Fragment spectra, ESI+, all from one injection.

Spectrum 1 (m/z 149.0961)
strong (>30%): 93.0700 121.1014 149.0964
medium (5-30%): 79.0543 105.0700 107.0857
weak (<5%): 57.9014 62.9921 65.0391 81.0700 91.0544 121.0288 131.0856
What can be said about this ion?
Ion formula C10H13O+; adduct and structure open. Elutes at 4.8 min.
Annotated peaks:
m/z 65.0391 C5H5+
m/z 79.0543 C6H7+
m/z 81.0700 C6H9+
m/z 91.0544 C7H7+
m/z 93.0700 C7H9+
m/z 105.0700 C8H9+
m/z 107.0857 C8H11+
m/z 121.1014 C9H13+
m/z 131.0856 C10H11+
m/z 149.0964 C10H13O+ (precursor)

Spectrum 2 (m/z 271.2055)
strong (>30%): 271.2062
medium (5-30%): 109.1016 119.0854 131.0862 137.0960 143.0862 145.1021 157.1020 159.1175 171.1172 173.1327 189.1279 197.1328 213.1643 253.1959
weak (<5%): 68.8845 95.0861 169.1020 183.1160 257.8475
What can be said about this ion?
Ion formula C19H27O+; adduct and structure open. Elutes at 4.8 min.
Annotated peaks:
m/z 95.0861 C7H11+
m/z 109.1016 C8H13+
m/z 119.0854 C9H11+
m/z 131.0862 C10H11+
m/z 137.0960 C9H13O+
m/z 143.0862 C11H11+
m/z 145.1021 C11H13+
m/z 157.1020 C12H13+
m/z 159.1175 C12H15+
m/z 169.1020 C13H13+
m/z 171.1172 C13H15+
m/z 173.1327 C13H17+
m/z 183.1160 C14H15+
m/z 189.1279 C13H17O+
m/z 197.1328 C15H17+
m/z 213.1643 C16H21+
m/z 253.1959 C19H25+
m/z 271.2062 C19H27O+ (precursor)

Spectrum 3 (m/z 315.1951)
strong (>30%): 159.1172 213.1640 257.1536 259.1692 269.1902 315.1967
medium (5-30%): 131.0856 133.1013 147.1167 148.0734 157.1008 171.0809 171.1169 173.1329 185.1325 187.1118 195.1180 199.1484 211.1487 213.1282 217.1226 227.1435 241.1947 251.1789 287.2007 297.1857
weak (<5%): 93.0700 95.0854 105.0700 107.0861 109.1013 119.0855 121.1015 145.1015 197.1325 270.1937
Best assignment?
Ion formula C20H27O3+; adduct and structure open. Elutes at 5.2 min.
Annotated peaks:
m/z 93.0700 C7H9+
m/z 95.0854 C7H11+
m/z 105.0700 C8H9+
m/z 107.0861 C8H11+
m/z 109.1013 C8H13+
m/z 119.0855 C9H11+
m/z 121.1015 C9H13+
m/z 131.0856 C10H11+
m/z 133.1013 C10H13+
m/z 145.1015 C11H13+
m/z 147.1167 C11H15+
m/z 157.1008 C12H13+
m/z 159.1172 C12H15+
m/z 171.0809 C12H11O+
m/z 171.1169 C13H15+
m/z 173.1329 C13H17+
m/z 185.1325 C14H17+
m/z 187.1118 C13H15O+
m/z 195.1180 C15H15+
m/z 197.1325 C15H17+
m/z 199.1484 C15H19+
m/z 211.1487 C16H19+
m/z 213.1282 C15H17O+
m/z 213.1640 C16H21+
m/z 217.1226 C14H17O2+
m/z 227.1435 C16H19O+
m/z 241.1947 C18H25+
m/z 251.1789 C19H23+
m/z 257.1536 C17H21O2+
m/z 259.1692 C17H23O2+
m/z 269.1902 C19H25O+
m/z 287.2007 C19H27O2+
m/z 297.1857 C20H25O2+
m/z 315.1967 C20H27O3+ (precursor)

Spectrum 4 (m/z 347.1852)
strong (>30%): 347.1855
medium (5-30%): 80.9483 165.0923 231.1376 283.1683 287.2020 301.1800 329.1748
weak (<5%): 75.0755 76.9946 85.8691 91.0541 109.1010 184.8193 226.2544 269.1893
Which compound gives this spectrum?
Ion formula C20H27O5+; adduct and structure open. Elutes at 5.3 min.
Annotated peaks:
m/z 91.0541 C7H7+
m/z 109.1010 C8H13+
m/z 231.1376 C15H19O2+
m/z 269.1893 C19H25O+
m/z 301.1800 C19H25O3+
m/z 329.1748 C20H25O4+
m/z 347.1855 C20H27O5+ (precursor)

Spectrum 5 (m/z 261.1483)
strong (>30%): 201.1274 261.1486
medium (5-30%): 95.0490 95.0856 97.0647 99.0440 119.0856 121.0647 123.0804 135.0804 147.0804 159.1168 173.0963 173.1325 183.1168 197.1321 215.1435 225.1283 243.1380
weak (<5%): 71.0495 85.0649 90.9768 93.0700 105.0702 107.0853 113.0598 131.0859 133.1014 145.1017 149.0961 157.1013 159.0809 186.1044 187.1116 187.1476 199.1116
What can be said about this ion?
Ion formula C16H21O3+; adduct and structure open. Elutes at 5.3 min.
Annotated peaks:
m/z 71.0495 C4H7O+
m/z 85.0649 C5H9O+
m/z 93.0700 C7H9+
m/z 95.0490 C6H7O+
m/z 95.0856 C7H11+
m/z 97.0647 C6H9O+
m/z 99.0440 C5H7O2+
m/z 105.0702 C8H9+
m/z 107.0853 C8H11+
m/z 113.0598 C6H9O2+
m/z 119.0856 C9H11+
m/z 121.0647 C8H9O+
m/z 123.0804 C8H11O+
m/z 131.0859 C10H11+
m/z 133.1014 C10H13+
m/z 135.0804 C9H11O+
m/z 145.1017 C11H13+
m/z 147.0804 C10H11O+
m/z 149.0961 C10H13O+
m/z 157.1013 C12H13+
m/z 159.0809 C11H11O+
m/z 159.1168 C12H15+
m/z 173.0963 C12H13O+
m/z 173.1325 C13H17+
m/z 183.1168 C14H15+
m/z 187.1116 C13H15O+
m/z 187.1476 C14H19+
m/z 197.1321 C15H17+
m/z 199.1116 C14H15O+
m/z 201.1274 C14H17O+
m/z 215.1435 C15H19O+
m/z 225.1283 C16H17O+
m/z 243.1380 C16H19O2+
m/z 261.1486 C16H21O3+ (precursor)

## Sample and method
Source: Rattus norvegicus
Mass spectrometer: Q Exactive
Preparation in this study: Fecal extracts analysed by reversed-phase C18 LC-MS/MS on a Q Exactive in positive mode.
Run details: setting: chronic disruption of rhythms; material: feces; treatment: prebiotic diet
Study: ONR Primary - Rat - fecal
